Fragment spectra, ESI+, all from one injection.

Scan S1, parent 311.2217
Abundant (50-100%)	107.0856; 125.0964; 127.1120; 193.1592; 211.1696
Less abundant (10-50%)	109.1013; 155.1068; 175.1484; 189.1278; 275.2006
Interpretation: Ion formula C18H31O4+; adduct and structure open. Retention time: 3.5 min.
Peak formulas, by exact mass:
  275.2006 C18H27O2+
  211.1696 C13H23O2+
  193.1592 C13H21O+
  175.1484 C13H19+
  155.1068 C9H15O2+
  127.1120 C8H15O+
  125.0964 C8H13O+
  109.1013 C8H13+
  107.0856 C8H11+

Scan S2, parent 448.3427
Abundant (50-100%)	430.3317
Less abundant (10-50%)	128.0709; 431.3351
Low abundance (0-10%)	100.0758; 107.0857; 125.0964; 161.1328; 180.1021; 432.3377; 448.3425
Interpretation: Ion formula C27H46NO4+; adduct and structure open. Class: Steroids and steroid derivatives. Retention time: 3.3 min.
Peak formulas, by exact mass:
  448.3425 C27H46NO4+ precursor
  430.3317 C27H44NO3+
  180.1021 C10H14NO2+
  128.0709 C6H10NO2+
  100.0758 C5H10NO+

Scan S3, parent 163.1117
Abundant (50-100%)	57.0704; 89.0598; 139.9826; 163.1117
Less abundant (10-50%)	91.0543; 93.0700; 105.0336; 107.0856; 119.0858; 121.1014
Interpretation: Ion formula C11H15O+; adduct and structure open. Retention time: 3.3 min.
Peak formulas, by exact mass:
  163.1117 C11H15O+ precursor
  121.1014 C9H13+
  119.0858 C9H11+
  107.0856 C8H11+
  105.0336 C7H5O+
  93.0700 C7H9+
  91.0543 C7H7+
  57.0704 C4H9+

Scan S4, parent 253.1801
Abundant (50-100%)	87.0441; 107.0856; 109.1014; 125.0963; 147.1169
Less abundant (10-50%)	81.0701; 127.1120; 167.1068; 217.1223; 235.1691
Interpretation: Ion formula C15H25O3+; adduct and structure open. Retention time: 3.6 min.
Peak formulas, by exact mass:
  235.1691 C15H23O2+
  167.1068 C10H15O2+
  147.1169 C11H15+
  127.1120 C8H15O+
  125.0963 C8H13O+
  109.1014 C8H13+
  107.0856 C8H11+
  87.0441 C4H7O2+
  81.0701 C6H9+

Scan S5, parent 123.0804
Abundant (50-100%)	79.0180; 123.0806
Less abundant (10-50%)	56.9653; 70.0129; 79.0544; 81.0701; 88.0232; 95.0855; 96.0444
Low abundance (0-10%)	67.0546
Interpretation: Ion formula C8H11O+; adduct and structure open. Possibly formed in the source. Retention time: 3.5 min.
Peak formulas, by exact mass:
  123.0806 C8H11O+ precursor
  95.0855 C7H11+
  81.0701 C6H9+
  79.0544 C6H7+
  79.0180 C5H3O+
  67.0546 C5H7+

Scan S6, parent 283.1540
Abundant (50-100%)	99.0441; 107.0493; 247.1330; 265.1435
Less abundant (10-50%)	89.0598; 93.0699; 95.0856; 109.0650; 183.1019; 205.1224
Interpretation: Ion formula C15H23O5+; adduct and structure open. Retention time: 3.4 min.
Peak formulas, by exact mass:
  265.1435 C15H21O4+
  247.1330 C15H19O3+
  205.1224 C13H17O2+
  183.1019 C10H15O3+
  109.0650 C7H9O+
  107.0493 C7H7O+
  99.0441 C5H7O2+
  95.0856 C7H11+
  93.0699 C7H9+
  89.0598 C4H9O2+

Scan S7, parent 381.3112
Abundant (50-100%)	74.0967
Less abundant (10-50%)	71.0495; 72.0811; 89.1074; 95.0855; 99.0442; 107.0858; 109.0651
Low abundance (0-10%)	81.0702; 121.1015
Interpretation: Ion formula C22H41N2O3+; adduct and structure open. Retention time: 3.6 min.
Peak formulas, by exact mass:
  121.1015 C9H13+
  109.0651 C7H9O+
  107.0858 C8H11+
  99.0442 C5H7O2+
  95.0855 C7H11+
  89.1074 C4H13N2+
  81.0702 C6H9+
  74.0967 C4H12N+
  72.0811 C4H10N+
  71.0495 C4H7O+

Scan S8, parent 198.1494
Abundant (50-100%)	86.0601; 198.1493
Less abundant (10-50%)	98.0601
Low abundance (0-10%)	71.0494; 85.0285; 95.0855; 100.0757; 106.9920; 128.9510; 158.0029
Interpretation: Ion formula C11H20NO2+; adduct and structure open. Retention time: 3.5 min.
Peak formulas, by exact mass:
  198.1493 C11H20NO2+ precursor
  100.0757 C5H10NO+
  98.0601 C5H8NO+
  95.0855 C7H11+
  86.0601 C4H8NO+
  85.0285 C4H5O2+
  71.0494 C4H7O+

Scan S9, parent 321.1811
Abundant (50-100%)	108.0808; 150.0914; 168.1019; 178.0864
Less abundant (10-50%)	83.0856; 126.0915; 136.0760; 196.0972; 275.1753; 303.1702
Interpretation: Ion formula C17H25N2O4+; adduct and structure open. Retention time: 3.3 min.
Peak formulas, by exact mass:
  303.1702 C17H23N2O3+
  275.1753 C16H23N2O2+
  196.0972 C10H14NO3+
  178.0864 C10H12NO2+
  168.1019 C9H14NO2+
  150.0914 C9H12NO+
  136.0760 C8H10NO+
  126.0915 C7H12NO+
  108.0808 C7H10N+
  83.0856 C6H11+

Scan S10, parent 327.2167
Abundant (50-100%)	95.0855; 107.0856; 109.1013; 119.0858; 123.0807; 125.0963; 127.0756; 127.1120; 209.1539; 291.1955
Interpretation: Tentative composition C18H31O5+. Retention time: 3.6 min.
Chance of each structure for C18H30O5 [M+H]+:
  Antibiotic A 121, C=CC(C)(C)C1(C)OC=CC1(C)CC(=O)C(O)C(OC)C(C)O: 0.13
  COC1CC2CC(OC(=O)CCCCC(C)=O)C1(C)OC2(C)C: 0.04
  something else: 0.83
Peak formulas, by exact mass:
  291.1955 C18H27O3+
  209.1539 C13H21O2+
  127.1120 C8H15O+
  127.0756 C7H11O2+
  125.0963 C8H13O+
  123.0807 C8H11O+
  119.0858 C9H11+
  109.1013 C8H13+
  107.0856 C8H11+
  95.0855 C7H11+

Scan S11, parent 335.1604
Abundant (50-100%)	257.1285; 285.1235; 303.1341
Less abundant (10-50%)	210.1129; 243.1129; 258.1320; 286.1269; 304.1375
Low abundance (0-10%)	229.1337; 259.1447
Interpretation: Likely formula C17H22N2O5 ([M+H]+, ion C17H23N2O5+). Retention time: 3.2 min.
Peak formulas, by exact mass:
  303.1341 C16H19N2O4+
  285.1235 C16H17N2O3+
  259.1447 C15H19N2O2+
  257.1285 C15H17N2O2+
  243.1129 C14H15N2O2+
  229.1337 C14H17N2O+
  210.1129 C11H16NO3+

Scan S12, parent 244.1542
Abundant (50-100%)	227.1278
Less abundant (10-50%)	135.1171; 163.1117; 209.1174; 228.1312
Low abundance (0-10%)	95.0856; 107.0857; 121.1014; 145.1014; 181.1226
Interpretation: Ion formula C12H22NO4+; adduct and structure open. Retention time: 3.6 min.
Peak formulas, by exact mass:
  227.1278 C12H19O4+
  209.1174 C12H17O3+
  181.1226 C11H17O2+
  163.1117 C11H15O+
  145.1014 C11H13+
  135.1171 C10H15+
  121.1014 C9H13+
  107.0857 C8H11+
  95.0856 C7H11+

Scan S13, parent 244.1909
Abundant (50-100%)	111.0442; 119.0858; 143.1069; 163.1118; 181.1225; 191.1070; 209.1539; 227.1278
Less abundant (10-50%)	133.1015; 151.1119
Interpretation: Likely formula C13H22O3 ([M+NH4]+, ion C13H26NO3+). Retention time: 3.3 min.
Peak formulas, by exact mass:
  209.1539 C13H21O2+
  181.1225 C11H17O2+
  163.1118 C11H15O+
  151.1119 C10H15O+
  143.1069 C8H15O2+
  133.1015 C10H13+
  119.0858 C9H11+
  111.0442 C6H7O2+

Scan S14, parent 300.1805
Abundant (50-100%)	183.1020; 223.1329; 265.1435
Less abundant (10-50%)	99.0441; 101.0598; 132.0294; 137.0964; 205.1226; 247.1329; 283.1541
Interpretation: Ion formula C15H26NO5+; adduct and structure open. Retention time: 3.3 min.
Peak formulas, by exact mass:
  283.1541 C15H23O5+
  265.1435 C15H21O4+
  247.1329 C15H19O3+
  223.1329 C13H19O3+
  205.1226 C13H17O2+
  183.1020 C10H15O3+
  137.0964 C9H13O+
  101.0598 C5H9O2+
  99.0441 C5H7O2+

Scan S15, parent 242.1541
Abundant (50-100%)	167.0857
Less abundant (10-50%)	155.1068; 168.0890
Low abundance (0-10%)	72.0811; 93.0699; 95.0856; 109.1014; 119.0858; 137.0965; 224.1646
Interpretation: Ion formula C16H20NO+; adduct and structure open. Class: Benzene and substituted derivatives. Retention time: 3.4 min.
Peak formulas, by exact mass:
  167.0857 C13H11+
  137.0965 C9H13O+
  95.0856 C7H11+

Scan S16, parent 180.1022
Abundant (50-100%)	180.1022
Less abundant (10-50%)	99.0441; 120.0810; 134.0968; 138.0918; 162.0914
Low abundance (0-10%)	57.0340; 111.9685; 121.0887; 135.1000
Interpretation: Ion formula C10H14NO2+; adduct and structure open. Retention time: 3.3 min.
Peak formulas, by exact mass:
  180.1022 C10H14NO2+ precursor
  162.0914 C10H12NO+
  138.0918 C8H12NO+
  134.0968 C9H12N+
  121.0887 C8H11N+•
  120.0810 C8H10N+
  99.0441 C5H7O2+
  57.0340 C3H5O+

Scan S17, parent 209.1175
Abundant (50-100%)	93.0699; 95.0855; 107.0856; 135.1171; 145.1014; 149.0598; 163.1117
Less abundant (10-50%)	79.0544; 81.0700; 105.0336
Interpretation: Ion formula C12H17O3+; adduct and structure open. Retention time: 3.6 min.
Peak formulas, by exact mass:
  163.1117 C11H15O+
  149.0598 C9H9O2+
  145.1014 C11H13+
  135.1171 C10H15+
  107.0856 C8H11+
  105.0336 C7H5O+
  95.0855 C7H11+
  93.0699 C7H9+
  81.0700 C6H9+
  79.0544 C6H7+

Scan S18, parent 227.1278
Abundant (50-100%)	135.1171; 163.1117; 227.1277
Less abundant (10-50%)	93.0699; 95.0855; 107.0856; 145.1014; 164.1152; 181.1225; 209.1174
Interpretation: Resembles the [M+H]+ spectrum of Dodecanedioic acid (O=C(O)CCCCCCCCCCC(=O)O, m/z 231.1591); the precursor differs by -H4. So [M+H]+ of C12H18O4. The link is tentative. Co-elutes with S12, which gives this ion as a fragment: possibly formed in the source. Retention time: 3.6 min.
Peak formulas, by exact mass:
  227.1277 C12H19O4+ precursor
  209.1174 C12H17O3+
  181.1225 C11H17O2+
  163.1117 C11H15O+
  145.1014 C11H13+
  135.1171 C10H15+
  107.0856 C8H11+
  95.0855 C7H11+
  93.0699 C7H9+

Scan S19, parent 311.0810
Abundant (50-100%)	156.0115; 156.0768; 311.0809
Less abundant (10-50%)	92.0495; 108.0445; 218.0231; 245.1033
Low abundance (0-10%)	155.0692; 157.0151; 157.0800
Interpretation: Level 2: Sulfadimethoxine | C12H14N4O4S | [M+H]+ | COc1cc(NS(=O)(=O)c2ccc(N)cc2)nc(OC)n1 Could also be Sulfadoxine (COc1ncnc(NS(=O)(=O)c2ccc(N)cc2)c1OC). Retention time: 3.4 min.
Peak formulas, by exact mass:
  311.0809 C12H15N4O4S+ precursor
  245.1033 C12H13N4O2+
  218.0231 C6H8N3O4S+
  156.0768 C6H10N3O2+
  156.0115 C6H6NO2S+
  108.0445 C6H6NO+
  92.0495 C6H6N+

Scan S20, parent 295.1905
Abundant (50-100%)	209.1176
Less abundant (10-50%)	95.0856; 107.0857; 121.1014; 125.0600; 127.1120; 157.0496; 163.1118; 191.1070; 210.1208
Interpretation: Ion formula C17H27O4+; adduct and structure open. Retention time: 3.6 min.
Peak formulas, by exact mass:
  209.1176 C12H17O3+
  191.1070 C12H15O2+
  163.1118 C11H15O+
  157.0496 C7H9O4+
  127.1120 C8H15O+
  125.0600 C7H9O2+
  121.1014 C9H13+
  107.0857 C8H11+
  95.0856 C7H11+

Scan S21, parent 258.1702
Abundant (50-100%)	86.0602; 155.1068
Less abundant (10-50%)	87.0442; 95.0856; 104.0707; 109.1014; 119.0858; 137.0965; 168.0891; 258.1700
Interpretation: Likely formula C13H23NO4 ([M+H]+, ion C13H24NO4+). Retention time: 3.4 min.
Peak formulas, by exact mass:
  258.1700 C13H24NO4+ precursor
  155.1068 C9H15O2+
  137.0965 C9H13O+
  119.0858 C9H11+
  109.1014 C8H13+
  104.0707 C4H10NO2+
  95.0856 C7H11+
  87.0442 C4H7O2+
  86.0602 C4H8NO+

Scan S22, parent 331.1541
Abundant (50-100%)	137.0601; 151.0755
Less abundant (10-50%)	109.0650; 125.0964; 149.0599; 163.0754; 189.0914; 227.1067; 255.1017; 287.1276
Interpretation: Ion formula C19H23O5+; adduct and structure open. Retention time: 3.3 min.
Peak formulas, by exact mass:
  287.1276 C17H19O4+
  255.1017 C16H15O3+
  227.1067 C15H15O2+
  189.0914 C12H13O2+
  163.0754 C10H11O2+
  151.0755 C9H11O2+
  149.0599 C9H9O2+
  137.0601 C8H9O2+
  125.0964 C8H13O+
  109.0650 C7H9O+

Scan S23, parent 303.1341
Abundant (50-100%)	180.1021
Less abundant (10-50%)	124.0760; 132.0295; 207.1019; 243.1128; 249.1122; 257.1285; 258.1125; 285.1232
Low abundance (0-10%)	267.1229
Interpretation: Ion formula C16H19N2O4+; adduct and structure open. Retention time: 3.3 min.
Peak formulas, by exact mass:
  285.1232 C16H17N2O3+
  258.1125 C15H16NO3+
  257.1285 C15H17N2O2+
  249.1122 C14H17O4+
  243.1128 C14H15N2O2+
  207.1019 C12H15O3+
  180.1021 C10H14NO2+
  132.0295 C4H6NO4+
  124.0760 C7H10NO+

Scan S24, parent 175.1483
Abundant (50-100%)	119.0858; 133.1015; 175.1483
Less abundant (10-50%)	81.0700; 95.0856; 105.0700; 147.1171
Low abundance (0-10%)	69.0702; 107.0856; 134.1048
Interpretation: Ion formula C13H19+; adduct and structure open. Retention time: 3.7 min.
Chance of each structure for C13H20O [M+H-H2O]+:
  2,5,5-trimethyl-1,3,6,7-tetrahydronaphthalen-2-ol, CC1(O)CC=C2C(=CCCC2(C)C)C1: 0.12
  CC1=CC2=CC(O)CC(C)(C)C2CC1 (in silico): 0.03
  something else: 0.85
Peak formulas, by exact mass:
  175.1483 C13H19+ precursor
  147.1171 C11H15+
  133.1015 C10H13+
  119.0858 C9H11+
  107.0856 C8H11+
  105.0700 C8H9+
  95.0856 C7H11+
  81.0700 C6H9+
  69.0702 C5H9+

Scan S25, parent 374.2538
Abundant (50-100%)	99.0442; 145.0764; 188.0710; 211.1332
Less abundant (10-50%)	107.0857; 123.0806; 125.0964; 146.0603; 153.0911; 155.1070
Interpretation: Ion formula C19H36NO6+; adduct and structure open. Retention time: 3.3 min.
Peak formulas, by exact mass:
  211.1332 C12H19O3+
  188.0710 C11H10NO2+
  155.1070 C9H15O2+
  153.0911 C9H13O2+
  125.0964 C8H13O+
  123.0806 C8H11O+
  107.0857 C8H11+
  99.0442 C5H7O2+

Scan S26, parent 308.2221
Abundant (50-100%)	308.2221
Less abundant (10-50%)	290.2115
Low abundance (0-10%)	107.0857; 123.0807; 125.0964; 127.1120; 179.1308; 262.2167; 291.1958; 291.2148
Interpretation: Likely formula C18H29NO3 ([M+H]+, ion C18H30NO3+). Retention time: 3.5 min.
Chance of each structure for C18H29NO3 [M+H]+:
  1-hydroxy-12-(5-hydroxy-6-methylpyridin-2-yl)dodecan-6-one, Cc1nc(CCCCCCC(=O)CCCCCO)ccc1O: 0.06
  12-(4-hydroxyanilino)dodecanoic acid, O=C(O)CCCCCCCCCCCNc1ccc(O)cc1: 0.04
  O=C(O)CC1(CN2CC3(CCCCC3)CC2=O)CCCCC1: 0.03
  something else: 0.87
Peak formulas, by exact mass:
  308.2221 C18H30NO3+ precursor
  290.2115 C18H28NO2+
  262.2167 C17H28NO+

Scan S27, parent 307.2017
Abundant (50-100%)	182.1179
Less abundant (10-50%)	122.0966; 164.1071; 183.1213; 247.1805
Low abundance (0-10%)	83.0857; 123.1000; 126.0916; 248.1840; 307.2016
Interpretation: Tentative composition C17H27N2O3+. Retention time: 3.7 min.
Peak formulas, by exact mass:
  307.2016 C17H27N2O3+ precursor
  247.1805 C15H23N2O+
  182.1179 C10H16NO2+
  164.1071 C10H14NO+
  126.0916 C7H12NO+
  122.0966 C8H12N+
  83.0857 C6H11+

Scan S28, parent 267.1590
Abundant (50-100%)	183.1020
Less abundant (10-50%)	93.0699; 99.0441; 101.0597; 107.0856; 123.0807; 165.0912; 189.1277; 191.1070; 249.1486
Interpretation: Ion formula C15H23O4+; adduct and structure open. Retention time: 3.6 min.
Peak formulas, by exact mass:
  249.1486 C15H21O3+
  191.1070 C12H15O2+
  189.1277 C13H17O+
  183.1020 C10H15O3+
  165.0912 C10H13O2+
  123.0807 C8H11O+
  107.0856 C8H11+
  101.0597 C5H9O2+
  99.0441 C5H7O2+
  93.0699 C7H9+

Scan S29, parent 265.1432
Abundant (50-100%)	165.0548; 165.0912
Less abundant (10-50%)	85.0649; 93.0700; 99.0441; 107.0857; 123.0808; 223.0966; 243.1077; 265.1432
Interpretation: Ion formula C15H21O4+; adduct and structure open. Retention time: 3.4 min.
Peak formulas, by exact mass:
  265.1432 C15H21O4+ precursor
  223.0966 C12H15O4+
  165.0912 C10H13O2+
  165.0548 C9H9O3+
  123.0808 C8H11O+
  107.0857 C8H11+
  99.0441 C5H7O2+
  93.0700 C7H9+
  85.0649 C5H9O+

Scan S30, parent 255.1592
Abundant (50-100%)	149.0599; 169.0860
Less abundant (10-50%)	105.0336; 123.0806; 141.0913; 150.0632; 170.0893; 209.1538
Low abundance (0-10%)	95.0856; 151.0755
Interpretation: Ion formula C14H23O4+; adduct and structure open. Retention time: 3.3 min.
Peak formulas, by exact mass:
  209.1538 C13H21O2+
  169.0860 C9H13O3+
  151.0755 C9H11O2+
  141.0913 C8H13O2+
  123.0806 C8H11O+
  105.0336 C7H5O+
  95.0856 C7H11+

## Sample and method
Source: Homo sapiens
Instrument: Q Exactive
Study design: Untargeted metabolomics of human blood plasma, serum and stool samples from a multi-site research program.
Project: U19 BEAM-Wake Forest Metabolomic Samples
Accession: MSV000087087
